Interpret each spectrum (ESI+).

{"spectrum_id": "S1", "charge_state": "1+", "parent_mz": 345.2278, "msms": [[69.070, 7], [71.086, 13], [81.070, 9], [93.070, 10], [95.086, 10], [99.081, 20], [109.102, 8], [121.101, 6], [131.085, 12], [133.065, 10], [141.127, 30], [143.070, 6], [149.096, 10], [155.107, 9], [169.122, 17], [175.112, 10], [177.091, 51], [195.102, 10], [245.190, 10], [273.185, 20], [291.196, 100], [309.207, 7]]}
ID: Ion C18H33O6+, likely [M+H]+ of C18H32O6; structure open. Class: Fatty Acyls. (p = 0.93). Observed at 302 s.
Annotated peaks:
- 309.207 C18H29O4+ (loss of 2 H2O)
- 291.196 C18H27O3+ (loss of 3 H2O)
- 273.185 C18H25O2+ (loss of H8O4)
- 245.190 C17H25O+
- 177.091 C11H13O2+
- 175.112 C12H15O+
- 169.122 C10H17O2+
- 155.107 C9H15O2+
- 149.096 C10H13O+
- 143.070 C7H11O3+
- 141.127 C9H17O+
- 133.065 C9H9O+
- 131.085 C10H11+
- 121.101 C9H13+
- 109.102 C8H13+
- 99.081 C6H11O+
- 95.086 C7H11+
- 93.070 C7H9+
- 81.070 C6H9+
- 71.086 C5H11+
- 69.070 C5H9+

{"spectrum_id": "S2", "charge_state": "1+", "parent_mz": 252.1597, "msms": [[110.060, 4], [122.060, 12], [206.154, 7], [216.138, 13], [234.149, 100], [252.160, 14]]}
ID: Ion C14H22NO3+, likely [M+H]+ of C14H21NO3; structure open. (p = 0.98). Observed at 311 s.
Annotated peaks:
- 252.160 C14H22NO3+ precursor
- 234.149 C14H20NO2+ (loss of H2O)
- 216.138 C14H18NO+ (loss of 2 H2O)
- 206.154 C13H20NO+ (loss of CH2O2)
- 122.060 C7H8NO+

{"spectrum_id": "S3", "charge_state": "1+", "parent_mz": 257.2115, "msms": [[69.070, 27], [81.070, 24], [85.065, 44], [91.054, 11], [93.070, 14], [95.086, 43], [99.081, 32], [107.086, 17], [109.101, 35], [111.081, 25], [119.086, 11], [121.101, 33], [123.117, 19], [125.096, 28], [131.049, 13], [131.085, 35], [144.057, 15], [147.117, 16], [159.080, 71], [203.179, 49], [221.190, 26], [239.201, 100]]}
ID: Ion formula C15H29O3+; adduct and structure open. (p = 0.99). Observed at 315 s.
Annotated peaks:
- 239.201 C15H27O2+ (loss of H2O)
- 221.190 C15H25O+ (loss of 2 H2O)
- 203.179 C15H23+ (loss of 3 H2O)
- 131.085 C10H11+
- 125.096 C8H13O+
- 123.117 C9H15+
- 121.101 C9H13+
- 119.086 C9H11+
- 111.081 C7H11O+
- 109.101 C8H13+
- 107.086 C8H11+
- 99.081 C6H11O+
- 95.086 C7H11+
- 93.070 C7H9+
- 91.054 C7H7+
- 85.065 C5H9O+
- 81.070 C6H9+
- 69.070 C5H9+

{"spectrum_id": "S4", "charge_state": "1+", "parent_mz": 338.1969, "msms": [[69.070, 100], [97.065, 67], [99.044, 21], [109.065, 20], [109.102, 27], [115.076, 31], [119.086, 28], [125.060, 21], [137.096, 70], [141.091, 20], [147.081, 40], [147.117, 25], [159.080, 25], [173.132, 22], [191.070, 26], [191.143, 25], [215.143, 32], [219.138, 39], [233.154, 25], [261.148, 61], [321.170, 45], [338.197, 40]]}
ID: Ion formula C18H28NO5+; adduct and structure open. (p = 1.00). Observed at 315 s.
Annotated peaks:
- 338.197 C18H28NO5+ precursor
- 321.170 C18H25O5+ (loss of NH3)
- 261.148 C16H21O3+ (loss of C2H7NO2)
- 233.154 C15H21O2+
- 219.138 C14H19O2+
- 215.143 C15H19O+
- 191.143 C13H19O+
- 191.070 C11H11O3+
- 173.132 C13H17+
- 159.080 C11H11O+
- 147.117 C11H15+
- 147.081 C10H11O+
- 141.091 C8H13O2+
- 137.096 C9H13O+
- 125.060 C7H9O2+
- 119.086 C9H11+
- 115.076 C6H11O2+
- 109.102 C8H13+
- 109.065 C7H9O+
- 99.044 C5H7O2+
- 97.065 C6H9O+
- 69.070 C5H9+

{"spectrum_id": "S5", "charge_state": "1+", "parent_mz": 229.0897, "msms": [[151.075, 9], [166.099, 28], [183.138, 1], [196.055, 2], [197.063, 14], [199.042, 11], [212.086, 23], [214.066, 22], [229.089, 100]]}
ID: Ion C11H17O3S+, likely [M+H]+ of C11H16O3S; structure open. Class: Benzene and substituted derivatives. (p = 0.96). Observed at 321 s.
Annotated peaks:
- 229.089 C11H17O3S+ precursor
- 214.066 C10H14O3S+•
- 212.086 C11H16O2S+•
- 199.042 C9H11O3S+ (loss of C2H6)
- 197.063 C10H13O2S+ (loss of CH4O)
- 166.099 C10H14O2+•
- 151.075 C9H11O2+ (loss of C2H6OS)

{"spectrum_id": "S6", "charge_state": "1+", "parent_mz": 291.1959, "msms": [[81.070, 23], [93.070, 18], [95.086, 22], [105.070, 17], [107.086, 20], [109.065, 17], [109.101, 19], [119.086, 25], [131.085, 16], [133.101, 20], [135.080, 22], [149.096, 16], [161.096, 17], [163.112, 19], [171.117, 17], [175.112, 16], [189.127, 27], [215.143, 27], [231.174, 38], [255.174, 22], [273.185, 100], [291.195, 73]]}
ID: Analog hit: Dihydroartemisinin | CC1CCC2C(C)C(O)OC3OC4(C)CCC1C32OO4 | [M+H-2H2O]+ | delta +42.0470 | +C3H6. 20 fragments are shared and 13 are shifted. Ion formula C18H27O3+. Treat the relationship as a lead only. Observed at 329 s.
Annotated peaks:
- 291.195 C18H27O3+ precursor
- 273.185 C18H25O2+ (loss of H2O)
- 255.174 C18H23O+ (loss of 2 H2O)
- 231.174 C16H23O+ (loss of C2H4O2)
- 215.143 C15H19O+ (loss of C3H8O2)
- 189.127 C13H17O+
- 175.112 C12H15O+
- 171.117 C13H15+
- 163.112 C11H15O+
- 161.096 C11H13O+
- 149.096 C10H13O+
- 135.080 C9H11O+
- 133.101 C10H13+
- 131.085 C10H11+
- 119.086 C9H11+
- 109.101 C8H13+
- 109.065 C7H9O+
- 107.086 C8H11+
- 105.070 C8H9+
- 95.086 C7H11+
- 93.070 C7H9+
- 81.070 C6H9+

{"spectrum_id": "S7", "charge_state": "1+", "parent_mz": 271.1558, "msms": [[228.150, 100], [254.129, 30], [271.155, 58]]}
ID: Ion C15H19N4O+, likely [M+H]+ of C15H18N4O; structure open. (p = 0.95). Observed at 330 s.
Annotated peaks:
- 271.155 C15H19N4O+ precursor
- 254.129 C15H16N3O+ (loss of NH3)
- 228.150 C14H18N3+ (loss of HNCO)

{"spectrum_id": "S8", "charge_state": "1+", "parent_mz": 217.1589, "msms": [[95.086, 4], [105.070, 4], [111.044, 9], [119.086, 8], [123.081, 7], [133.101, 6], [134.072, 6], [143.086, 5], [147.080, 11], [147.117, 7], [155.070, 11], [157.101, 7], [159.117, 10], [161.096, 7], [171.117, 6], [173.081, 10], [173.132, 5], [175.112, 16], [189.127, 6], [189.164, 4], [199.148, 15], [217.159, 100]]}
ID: Ion formula C15H21O+; adduct and structure open. (p = 0.97). Observed at 332 s.
Annotated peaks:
- 217.159 C15H21O+ precursor
- 199.148 C15H19+ (loss of H2O)
- 189.164 C14H21+ (loss of CO)
- 189.127 C13H17O+ (loss of C2H4)
- 175.112 C12H15O+ (loss of C3H6)
- 173.132 C13H17+ (loss of C2H4O)
- 171.117 C13H15+ (loss of C2H6O)
- 161.096 C11H13O+ (loss of C4H8)
- 159.117 C12H15+ (loss of C3H6O)
- 157.101 C12H13+ (loss of C3H8O)
- 147.117 C11H15+ (loss of C4H6O)
- 147.080 C10H11O+ (loss of C5H10)
- 143.086 C11H11+ (loss of C4H10O)
- 134.072 C9H10O+•
- 133.101 C10H13+ (loss of C5H8O)
- 123.081 C8H11O+ (loss of C7H10)
- 119.086 C9H11+ (loss of C6H10O)
- 105.070 C8H9+
- 95.086 C7H11+

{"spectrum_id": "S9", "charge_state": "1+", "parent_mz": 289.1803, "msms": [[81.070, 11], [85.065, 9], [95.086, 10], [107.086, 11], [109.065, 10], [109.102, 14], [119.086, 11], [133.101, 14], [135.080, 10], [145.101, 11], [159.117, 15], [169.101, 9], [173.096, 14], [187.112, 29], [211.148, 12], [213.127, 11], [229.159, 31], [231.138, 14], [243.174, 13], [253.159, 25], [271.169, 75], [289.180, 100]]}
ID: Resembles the [M+H]+ spectrum of Medrysone (CC(=O)C1CCC2C3CC(C)C4=CC(=O)CCC4(C)C3C(O)CC12C, m/z 345.2424); the precursor differs by -C4H8. (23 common, 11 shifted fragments) Likely C18H24O3, observed as [M+H]+. Treat the relationship as a lead only. Observed at 337 s.
Annotated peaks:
- 289.180 C18H25O3+ precursor
- 271.169 C18H23O2+ (loss of H2O)
- 253.159 C18H21O+ (loss of 2 H2O)
- 243.174 C17H23O+ (loss of CH2O2)
- 229.159 C16H21O+ (loss of C2H4O2)
- 213.127 C15H17O+ (loss of C3H8O2)
- 211.148 C16H19+ (loss of C2H6O3)
- 187.112 C13H15O+
- 169.101 C13H13+
- 159.117 C12H15+
- 145.101 C11H13+
- 135.080 C9H11O+
- 133.101 C10H13+
- 119.086 C9H11+
- 109.102 C8H13+
- 107.086 C8H11+
- 95.086 C7H11+
- 85.065 C5H9O+
- 81.070 C6H9+

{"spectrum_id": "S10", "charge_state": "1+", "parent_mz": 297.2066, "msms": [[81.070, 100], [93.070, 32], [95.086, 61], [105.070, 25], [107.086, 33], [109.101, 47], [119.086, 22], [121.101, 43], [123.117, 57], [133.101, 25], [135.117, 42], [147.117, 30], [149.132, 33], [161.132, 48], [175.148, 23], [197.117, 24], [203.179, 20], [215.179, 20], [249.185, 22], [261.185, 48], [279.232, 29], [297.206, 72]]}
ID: Ion formula C17H29O4+; adduct and structure open. (p = 0.94). Observed at 339 s.
Annotated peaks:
- 297.206 C17H29O4+ precursor
- 261.185 C17H25O2+ (loss of 2 H2O)
- 249.185 C16H25O2+ (loss of CH4O2)
- 215.179 C16H23+ (loss of CH6O4)
- 203.179 C15H23+ (loss of C2H6O4)
- 197.117 C11H17O3+
- 175.148 C13H19+
- 161.132 C12H17+
- 149.132 C11H17+
- 147.117 C11H15+
- 135.117 C10H15+
- 133.101 C10H13+
- 123.117 C9H15+
- 121.101 C9H13+
- 119.086 C9H11+
- 109.101 C8H13+
- 107.086 C8H11+
- 105.070 C8H9+
- 95.086 C7H11+
- 93.070 C7H9+
- 81.070 C6H9+

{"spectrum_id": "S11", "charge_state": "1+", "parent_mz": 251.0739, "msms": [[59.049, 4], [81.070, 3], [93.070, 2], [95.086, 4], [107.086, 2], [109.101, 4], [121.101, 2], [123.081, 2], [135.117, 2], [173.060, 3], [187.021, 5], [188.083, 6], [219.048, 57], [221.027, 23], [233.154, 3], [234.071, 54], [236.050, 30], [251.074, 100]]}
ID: Ion C13H15O3S+, likely [M+H]+ of C13H14O3S; structure open. (p = 0.98). Observed at 342 s.
Annotated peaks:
- 251.074 C13H15O3S+ precursor
- 236.050 C12H12O3S+•
- 234.071 C13H14O2S+•
- 221.027 C11H9O3S+ (loss of C2H6)
- 219.048 C12H11O2S+ (loss of CH4O)
- 188.083 C12H12O2+•
- 187.021 C11H7OS+ (loss of C2H8O2)
- 173.060 C11H9O2+ (loss of C2H6OS)
- 95.086 C7H11+
- 81.070 C6H9+
- 59.049 C3H7O+
Ranked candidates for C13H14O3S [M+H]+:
- Dichocetide B, COc1cc([S+](C)[O-])c(OC)c2ccccc12, p=0.34
- none of these, p=0.66

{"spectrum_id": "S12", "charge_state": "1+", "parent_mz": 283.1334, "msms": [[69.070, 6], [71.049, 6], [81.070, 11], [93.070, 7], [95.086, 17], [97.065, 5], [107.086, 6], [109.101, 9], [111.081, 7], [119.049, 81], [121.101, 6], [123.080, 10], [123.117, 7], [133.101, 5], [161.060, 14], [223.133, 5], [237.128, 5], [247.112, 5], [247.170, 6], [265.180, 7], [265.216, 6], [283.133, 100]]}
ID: Ion formula C18H19O3+; adduct and structure open. (p = 0.97). Observed at 344 s.
Annotated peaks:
- 283.133 C18H19O3+ precursor
- 247.112 C18H15O+ (loss of 2 H2O)
- 237.128 C17H17O+ (loss of CH2O2)
- 161.060 C10H9O2+
- 133.101 C10H13+
- 123.080 C8H11O+
- 121.101 C9H13+
- 119.049 C8H7O+
- 111.081 C7H11O+
- 109.101 C8H13+
- 107.086 C8H11+
- 97.065 C6H9O+
- 95.086 C7H11+
- 93.070 C7H9+
- 81.070 C6H9+
- 71.049 C4H7O+
- 69.070 C5H9+

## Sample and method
Species named by the depositors: Cyanobacteria
Acquired on: Q Exactive
Study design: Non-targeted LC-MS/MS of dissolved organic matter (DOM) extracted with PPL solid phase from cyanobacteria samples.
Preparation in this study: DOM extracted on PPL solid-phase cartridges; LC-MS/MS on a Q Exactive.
Extract: PPL solid phase extraction
Material: dissolved organic matter PPL extract
Project: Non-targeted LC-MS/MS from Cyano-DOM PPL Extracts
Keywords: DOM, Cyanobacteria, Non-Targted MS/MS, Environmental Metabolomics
